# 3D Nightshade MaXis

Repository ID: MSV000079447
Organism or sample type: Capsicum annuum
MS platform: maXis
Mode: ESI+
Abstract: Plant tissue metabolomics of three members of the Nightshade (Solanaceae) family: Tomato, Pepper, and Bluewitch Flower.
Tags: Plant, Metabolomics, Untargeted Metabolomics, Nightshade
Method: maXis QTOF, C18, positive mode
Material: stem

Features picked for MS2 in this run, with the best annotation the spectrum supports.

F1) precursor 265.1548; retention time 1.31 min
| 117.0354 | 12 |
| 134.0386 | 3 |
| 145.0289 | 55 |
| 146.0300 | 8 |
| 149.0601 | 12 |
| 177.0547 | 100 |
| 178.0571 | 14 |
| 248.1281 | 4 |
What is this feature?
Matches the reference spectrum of Feruloylputrescine. Formula C14H20N2O3, ion [M+H]+, structure c1(O)ccc(C=CC(=O)NCCCCN)cc1OC. Class: Phenylpropanoids and polyketides > Cinnamic acids and derivatives.
Fragment ions: 145.0289 C9H5O2+ | 149.0601 C9H9O2+ (piece *C=Cc1ccc(O)c(OC)c1) | 177.0547 C10H9O3+ feruloyl acylium | 248.1281 C14H18NO3+ (loss of NH3)

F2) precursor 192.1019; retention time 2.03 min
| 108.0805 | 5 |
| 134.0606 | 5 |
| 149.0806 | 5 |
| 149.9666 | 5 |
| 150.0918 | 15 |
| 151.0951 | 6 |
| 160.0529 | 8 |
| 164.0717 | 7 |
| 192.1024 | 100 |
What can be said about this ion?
The ion is C11H14NO2+.
Fragment ions: 108.0805 C7H10N+ (loss of C4H4O2) | 134.0606 C8H8NO+ (loss of C3H6O) | 150.0918 C9H12NO+ (loss of C2H2O) | 164.0717 C9H10NO2+ (loss of C2H4) | 192.1024 C11H14NO2+ (precursor)

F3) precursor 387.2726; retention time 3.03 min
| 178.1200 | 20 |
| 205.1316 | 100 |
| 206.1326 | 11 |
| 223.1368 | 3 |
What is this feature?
The ion is C20H36N4NaO2+.
Fragment ions: 178.1200 C9H17NNaO+ | 205.1316 C10H18N2NaO+
